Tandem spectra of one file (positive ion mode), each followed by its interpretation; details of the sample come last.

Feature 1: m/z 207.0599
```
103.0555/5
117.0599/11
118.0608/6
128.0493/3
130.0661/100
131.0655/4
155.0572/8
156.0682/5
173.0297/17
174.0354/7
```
Ion C10H11N2OS+, likely [M+H]+ of C10H10N2OS; structure open. tR 1.1 min.
Candidates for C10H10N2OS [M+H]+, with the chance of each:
  N-hydroxy-2-(1H-indol-3-yl)ethanethioamide, ON=C(S)Cc1c[nH]c2ccccc12, p=0.41
  not listed, p=0.59
Peak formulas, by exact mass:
  103.0555 = C8H7+
  130.0661 = C9H8N+
  173.0297 = C10H7NS+•

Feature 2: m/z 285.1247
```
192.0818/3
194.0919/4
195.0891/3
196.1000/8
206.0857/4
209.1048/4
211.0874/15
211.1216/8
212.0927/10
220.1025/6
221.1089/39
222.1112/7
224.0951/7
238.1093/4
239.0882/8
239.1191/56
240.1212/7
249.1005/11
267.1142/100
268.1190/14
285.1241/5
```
The ion is C16H17N2O3+. tR 3.2 min.
Peak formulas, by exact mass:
  211.0874 = C13H11N2O+
  221.1089 = C15H13N2+
  239.1191 = C15H15N2O+
  267.1142 = C16H15N2O2+
  285.1241 = C16H17N2O3+ precursor

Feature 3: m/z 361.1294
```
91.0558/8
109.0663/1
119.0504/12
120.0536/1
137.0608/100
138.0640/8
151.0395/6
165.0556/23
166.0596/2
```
The ion is C19H21O7+. tR 4.2 min.
Candidates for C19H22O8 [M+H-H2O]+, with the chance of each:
  Oleuropein aglycone, CC=C1C(O)OC=C(C(=O)OC)C1CC(=O)OCCc1ccc(O)c(O)c1, p=0.30
  2-(3,4-Dihydroxyphenylethyl)-6-epi-elenaiate, COC(=O)C1=COC(C)C(C=O)C1CC(=O)OCCc1ccc(O)c(O)c1, p=0.06
  COC(=O)CC1C(C(=O)OCCc2ccc(O)c(O)c2)=COC(C)C1C=O, p=0.05
  oleuropein (aldehyde form), CC(=O)OC1=COC(C)C(C=O)C1CC(=O)OCCc1ccc(O)c(O)c1, p=0.04
  not listed, p=0.55
Peak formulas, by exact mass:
  91.0558 = C7H7+
  119.0504 = C8H7O+
  137.0608 = C8H9O2+
  151.0395 = C8H7O3+
  165.0556 = C9H9O3+

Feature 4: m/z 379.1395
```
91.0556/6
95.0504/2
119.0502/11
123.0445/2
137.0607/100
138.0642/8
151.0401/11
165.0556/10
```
Ion C19H23O8+, likely [M+H]+ of C19H22O8; structure open. tR 4.2 min.
Candidates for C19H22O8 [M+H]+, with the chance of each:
  Oleuropein aglycone, CC=C1C(O)OC=C(C(=O)OC)C1CC(=O)OCCc1ccc(O)c(O)c1, p=0.30
  2-(3,4-Dihydroxyphenylethyl)-6-epi-elenaiate, COC(=O)C1=COC(C)C(C=O)C1CC(=O)OCCc1ccc(O)c(O)c1, p=0.27
  CC=C(C=O)C(CC(=O)OCCc1ccc(O)c(O)c1)C(C=O)C(=O)OC, p=0.03
  not listed, p=0.40
Peak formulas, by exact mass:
  91.0556 = C7H7+
  119.0502 = C8H7O+
  137.0607 = C8H9O2+
  151.0401 = C8H7O3+
  165.0556 = C9H9O3+

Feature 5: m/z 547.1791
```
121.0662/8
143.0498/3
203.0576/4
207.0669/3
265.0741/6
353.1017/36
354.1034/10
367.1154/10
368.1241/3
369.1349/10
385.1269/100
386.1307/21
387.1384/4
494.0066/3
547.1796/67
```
Level 3: related to the [M+Na]+ ion of a known compound, COC(=O)C1=COC(OC2OC(CO)C(O)C(O)C2O)C(=CCOC(=O)C=Cc2ccccc2)C1CC(=O)OCCc1ccc(O)cc1, with -C9H6O2 (-146.0368 Da). That gives C25H32O12 ([M+Na]+). The formula is firmer than the structure. tR 4.5 min.
Peak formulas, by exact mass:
  121.0662 = C8H9O+
  143.0498 = C10H7O+
  265.0741 = C13H13O6+
  353.1017 = C18H18NaO6+
  385.1269 = C19H22NaO7+
  547.1796 = C25H32NaO12+ precursor

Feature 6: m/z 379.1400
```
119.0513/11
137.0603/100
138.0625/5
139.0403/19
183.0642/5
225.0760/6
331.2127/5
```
Ion C19H23O8+, likely [M+H]+ of C19H22O8; structure open. tR 5.1 min.
Candidates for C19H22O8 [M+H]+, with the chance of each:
  Oleuropein aglycone, CC=C1C(O)OC=C(C(=O)OC)C1CC(=O)OCCc1ccc(O)c(O)c1, p=0.30
  2-(3,4-Dihydroxyphenylethyl)-6-epi-elenaiate, COC(=O)C1=COC(C)C(C=O)C1CC(=O)OCCc1ccc(O)c(O)c1, p=0.27
  CC=C(C=O)C(CC(=O)OCCc1ccc(O)c(O)c1)C(C=O)C(=O)OC, p=0.03
  not listed, p=0.40
Peak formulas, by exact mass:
  137.0603 = C8H9O2+
  139.0403 = C7H7O3+

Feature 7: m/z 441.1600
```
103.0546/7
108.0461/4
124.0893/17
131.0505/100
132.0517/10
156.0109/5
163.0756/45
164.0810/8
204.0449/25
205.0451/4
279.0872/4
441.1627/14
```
Ion C22H25N4O4S+, likely [M+H]+ of C22H24N4O4S; structure open. Class: Benzene and substituted derivatives. tR 5.3 min.
Candidates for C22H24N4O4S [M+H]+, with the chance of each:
  COc1cc(C=CCNc2ccc(S(=O)(=O)Nc3nc(C)cc(C)n3)cc2)ccc1O (in silico), p=0.21
  not listed, p=0.79
Peak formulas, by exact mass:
  103.0546 = C8H7+
  131.0505 = C9H7O+
  441.1627 = C22H25N4O4S+ precursor

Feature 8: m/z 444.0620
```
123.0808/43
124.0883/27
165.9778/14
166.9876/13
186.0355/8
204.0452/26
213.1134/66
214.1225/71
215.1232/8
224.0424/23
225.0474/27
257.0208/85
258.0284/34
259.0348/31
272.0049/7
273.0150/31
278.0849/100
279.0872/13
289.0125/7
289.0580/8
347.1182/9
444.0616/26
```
Ion C19H18N5O2S3+, likely [M+H]+ of C19H17N5O2S3; structure open. Class: Benzene and substituted derivatives. tR 5.7 min.
Candidates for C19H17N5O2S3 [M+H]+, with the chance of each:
  Cc1cc(C)nc(NS(=O)(=O)c2ccc(NSc3nc4ccccc4s3)cc2)n1 (in silico), p=0.14
  not listed, p=0.86
Peak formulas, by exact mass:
  123.0808 = C8H11O+
  124.0883 = C6H10N3+
  166.9876 = C7H5NS2+•
  214.1225 = C12H14N4+•
  278.0849 = C12H14N4O2S+•
  289.0125 = C13H9N2O2S2+
  444.0616 = C19H18N5O2S3+ precursor

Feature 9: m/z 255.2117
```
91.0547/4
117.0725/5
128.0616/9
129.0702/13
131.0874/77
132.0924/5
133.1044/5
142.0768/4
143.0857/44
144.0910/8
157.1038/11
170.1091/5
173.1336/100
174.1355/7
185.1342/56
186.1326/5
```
The ion is C19H27+. tR 7.7 min.
Candidates, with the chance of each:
  18-Norabieta-8,11,13-trien-4-ol, CC(C)c1ccc2c(c1)CCC1C(C)(O)CCCC21C as [M+H-H2O]+, p=0.31
  CC1=CCCC2(C)c3ccc(C(C)C)cc3CCC12 as [M+H]+ (in silico), p=0.06
  CC1=CCC2(C)c3ccc(C(C)C)cc3CCC2C1 as [M+H]+, p=0.04
  not listed, p=0.59
Peak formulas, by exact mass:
  91.0547 = C7H7+
  129.0702 = C10H9+
  131.0874 = C10H11+
  143.0857 = C11H11+
  173.1336 = C13H17+
  185.1342 = C14H17+

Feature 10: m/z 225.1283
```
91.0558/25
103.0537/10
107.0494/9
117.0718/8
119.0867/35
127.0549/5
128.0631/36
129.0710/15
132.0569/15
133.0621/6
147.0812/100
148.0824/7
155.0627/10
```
The ion is C16H17O+. tR 7.8 min.
Peak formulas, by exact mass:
  91.0558 = C7H7+
  107.0494 = C7H7O+
  119.0867 = C9H11+
  127.0549 = C10H7+
  128.0631 = C10H8+•
  129.0710 = C10H9+
  147.0812 = C10H11O+

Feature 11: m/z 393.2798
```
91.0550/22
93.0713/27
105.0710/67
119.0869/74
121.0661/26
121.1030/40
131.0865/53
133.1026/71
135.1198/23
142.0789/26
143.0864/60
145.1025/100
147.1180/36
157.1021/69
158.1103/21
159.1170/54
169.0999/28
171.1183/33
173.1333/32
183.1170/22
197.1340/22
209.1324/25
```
Ion C27H37O2+, likely [M+H]+ of C27H36O2; structure open. Class: Prenol lipids. tR 8.1 min.
Candidates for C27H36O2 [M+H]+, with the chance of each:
  3-hydroxy-10'-apo-alpha-carotenal, CC(C=CC=O)=CC=CC=C(C)C=CC=C(C)C=CC1C(C)=CC(O)CC1(C)C, p=0.37
  not listed, p=0.63
Peak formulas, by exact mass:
  91.0550 = C7H7+
  93.0713 = C7H9+
  105.0710 = C8H9+
  119.0869 = C9H11+
  121.0661 = C8H9O+
  121.1030 = C9H13+
  131.0865 = C10H11+
  133.1026 = C10H13+
  142.0789 = C11H10+•
  143.0864 = C11H11+
  145.1025 = C11H13+
  147.1180 = C11H15+
  157.1021 = C12H13+
  158.1103 = C12H14+•
  171.1183 = C13H15+
  173.1333 = C13H17+
  197.1340 = C15H17+

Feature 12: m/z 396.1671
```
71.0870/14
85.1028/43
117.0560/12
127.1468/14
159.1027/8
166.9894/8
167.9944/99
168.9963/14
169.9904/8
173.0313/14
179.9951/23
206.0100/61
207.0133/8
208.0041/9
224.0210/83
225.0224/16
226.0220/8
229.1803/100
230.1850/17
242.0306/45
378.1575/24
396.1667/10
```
Ion C20H30NO3S2+, likely [M+H]+ of C20H29NO3S2; structure open. tR 8.1 min.
Candidates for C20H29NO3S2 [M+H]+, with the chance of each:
  CCCCCCCCCC(=O)OCC(O)CSc1nc2ccccc2s1 (in silico), p=0.19
  not listed, p=0.81
Peak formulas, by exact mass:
  71.0870 = C5H11+
  85.1028 = C6H13+
  117.0560 = C5H9O3+
  159.1027 = C8H15O3+
  167.9944 = C7H6NS2+
  173.0313 = C10H7NS+•
  179.9951 = C8H6NS2+
  206.0100 = C10H8NS2+
  224.0210 = C10H10NOS2+
  229.1803 = C13H25O3+
  378.1575 = C20H28NO2S2+
  396.1667 = C20H30NO3S2+ precursor

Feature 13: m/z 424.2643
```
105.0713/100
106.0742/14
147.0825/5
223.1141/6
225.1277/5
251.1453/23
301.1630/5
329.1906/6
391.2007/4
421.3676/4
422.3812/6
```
The ion is C30H34NO+. tR 8.6 min.
Candidates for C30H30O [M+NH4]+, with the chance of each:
  2,4,5-tris(1-phenylethyl)phenol, CC(c1ccccc1)c1cc(C(C)c2ccccc2)c(C(C)c2ccccc2)cc1O, p=0.23
  2,3,6-tris(1-phenylethyl)phenol, CC(c1ccccc1)c1ccc(C(C)c2ccccc2)c(C(C)c2ccccc2)c1O, p=0.14
  2,4,6-tris(1-phenylethyl)phenol, CC(c1ccccc1)c1cc(C(C)c2ccccc2)c(O)c(C(C)c2ccccc2)c1, p=0.08
  2,3,5-tris(1-phenylethyl)phenol, CC(c1ccccc1)c1cc(O)c(C(C)c2ccccc2)c(C(C)c2ccccc2)c1, p=0.05
  3,4,5-tris(1-phenylethyl)phenol, CC(c1ccccc1)c1cc(O)cc(C(C)c2ccccc2)c1C(C)c1ccccc1, p=0.04
  not listed, p=0.46
Peak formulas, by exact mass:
  105.0713 = C8H9+
  147.0825 = C10H11O+
  223.1141 = C16H15O+
  225.1277 = C16H17O+
  251.1453 = C18H19O+
  329.1906 = C24H25O+

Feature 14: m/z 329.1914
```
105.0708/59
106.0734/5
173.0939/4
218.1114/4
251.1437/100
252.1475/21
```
The ion is best explained as C24H25O+. tR 8.6 min.
Peak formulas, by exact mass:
  105.0708 = C8H9+
  251.1437 = C18H19O+

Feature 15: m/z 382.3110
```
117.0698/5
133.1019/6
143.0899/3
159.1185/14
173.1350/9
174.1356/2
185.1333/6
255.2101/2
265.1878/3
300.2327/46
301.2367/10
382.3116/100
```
Ion C26H40NO+, likely [M+H]+ of C26H39NO; structure open. tR 8.7 min.
Candidates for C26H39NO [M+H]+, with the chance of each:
  CC(C)c1ccc2c(c1)CCC1C(C)(C(=O)NC3CCCCC3)CCCC21C, p=0.48
  C=C1CC23CCC4C(C)(C(=O)NC5CCCCC5)CCCC4(C)C2=CCC1C3, p=0.12
  not listed, p=0.40
Peak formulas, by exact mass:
  117.0698 = C9H9+
  133.1019 = C10H13+
  159.1185 = C12H15+
  185.1333 = C14H17+
  300.2327 = C20H30NO+
  382.3116 = C26H40NO+ precursor

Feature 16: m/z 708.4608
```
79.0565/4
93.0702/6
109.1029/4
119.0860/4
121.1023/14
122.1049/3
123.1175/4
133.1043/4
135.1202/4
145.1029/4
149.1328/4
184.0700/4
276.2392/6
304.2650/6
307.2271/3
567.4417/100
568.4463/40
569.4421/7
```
Level 3: PE 34:6 | C39H66NO8P | [M+H]+. tR 9.2 min.
Peak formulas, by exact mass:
  93.0702 = C7H9+
  121.1023 = C9H13+
  145.1029 = C11H13+
  149.1328 = C11H17+
  304.2650 = C20H34NO+

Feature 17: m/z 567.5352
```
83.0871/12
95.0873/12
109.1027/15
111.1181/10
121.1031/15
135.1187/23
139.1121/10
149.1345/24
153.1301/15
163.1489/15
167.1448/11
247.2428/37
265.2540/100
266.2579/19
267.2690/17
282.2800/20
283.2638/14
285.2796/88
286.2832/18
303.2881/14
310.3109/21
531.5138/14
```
The ion is C36H71O4+. tR 10.0 min.
Peak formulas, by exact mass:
  83.0871 = C6H11+
  109.1027 = C8H13+
  111.1181 = C8H15+
  135.1187 = C10H15+
  139.1121 = C9H15O+
  149.1345 = C11H17+
  163.1489 = C12H19+
  167.1448 = C11H19O+
  247.2428 = C18H31+
  265.2540 = C18H33O+
  267.2690 = C18H35O+
  283.2638 = C18H35O2+
  285.2796 = C18H37O2+

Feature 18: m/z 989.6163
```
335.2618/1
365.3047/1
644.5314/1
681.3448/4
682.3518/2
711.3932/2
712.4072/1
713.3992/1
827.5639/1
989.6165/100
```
No annotation. tR 10.3 min.

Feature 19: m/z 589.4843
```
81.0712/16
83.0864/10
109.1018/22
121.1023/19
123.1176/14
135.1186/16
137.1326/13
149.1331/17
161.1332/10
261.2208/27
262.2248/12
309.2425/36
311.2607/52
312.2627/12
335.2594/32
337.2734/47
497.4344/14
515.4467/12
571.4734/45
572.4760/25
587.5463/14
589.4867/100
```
Ion C37H65O5+, likely [M+H]+ of C37H64O5; structure open. tR 10.4 min.
Peak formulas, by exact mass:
  81.0712 = C6H9+
  83.0864 = C6H11+
  109.1018 = C8H13+
  121.1023 = C9H13+
  123.1176 = C9H15+
  135.1186 = C10H15+
  137.1326 = C10H17+
  149.1331 = C11H17+
  161.1332 = C12H17+
  311.2607 = C19H35O3+
  335.2594 = C21H35O3+
  515.4467 = C34H59O3+
  571.4734 = C37H63O4+
  589.4867 = C37H65O5+ precursor

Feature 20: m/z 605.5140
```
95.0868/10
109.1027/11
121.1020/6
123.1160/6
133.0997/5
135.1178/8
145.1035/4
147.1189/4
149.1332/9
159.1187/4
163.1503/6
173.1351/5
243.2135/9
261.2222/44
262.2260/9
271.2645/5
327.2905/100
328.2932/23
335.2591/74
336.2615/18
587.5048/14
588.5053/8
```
Ion C38H69O5+, likely [M+H]+ of C38H68O5; structure open. Class: Glycerolipids. tR 10.4 min.
Peak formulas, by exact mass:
  95.0868 = C7H11+
  109.1027 = C8H13+
  121.1020 = C9H13+
  135.1178 = C10H15+
  147.1189 = C11H15+
  149.1332 = C11H17+
  159.1187 = C12H15+
  163.1503 = C12H19+
  243.2135 = C18H27+
  261.2222 = C18H29O+
  271.2645 = C17H35O2+
  327.2905 = C20H39O3+
  335.2591 = C21H35O3+
  587.5048 = C38H67O4+

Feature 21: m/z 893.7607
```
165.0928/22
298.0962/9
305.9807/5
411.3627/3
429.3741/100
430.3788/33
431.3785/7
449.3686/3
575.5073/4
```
The ion is C58H101O6+. tR 10.5 min.
Peak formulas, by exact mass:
  165.0928 = C10H13O2+
  429.3741 = C29H49O2+
  575.5073 = C37H67O4+

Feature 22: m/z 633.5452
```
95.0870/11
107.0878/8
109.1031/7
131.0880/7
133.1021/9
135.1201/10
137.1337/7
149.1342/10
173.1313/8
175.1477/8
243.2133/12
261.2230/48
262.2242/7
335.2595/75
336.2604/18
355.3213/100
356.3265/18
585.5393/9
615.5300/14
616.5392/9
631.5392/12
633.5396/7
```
Ion C40H73O5+, likely [M+H]+ of C40H72O5; structure open. tR 10.9 min.
Peak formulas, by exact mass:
  95.0870 = C7H11+
  133.1021 = C10H13+
  137.1337 = C10H17+
  149.1342 = C11H17+
  243.2133 = C18H27+
  261.2230 = C18H29O+
  335.2595 = C21H35O3+
  355.3213 = C22H43O3+

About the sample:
Source given for the study: food metagenome
MS platform: maXis
Preparation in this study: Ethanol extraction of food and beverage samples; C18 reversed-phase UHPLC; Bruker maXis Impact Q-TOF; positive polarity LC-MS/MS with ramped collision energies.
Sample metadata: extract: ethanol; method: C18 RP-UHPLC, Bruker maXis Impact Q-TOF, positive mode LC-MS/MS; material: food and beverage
Title: Global Foodomics dataset 3500
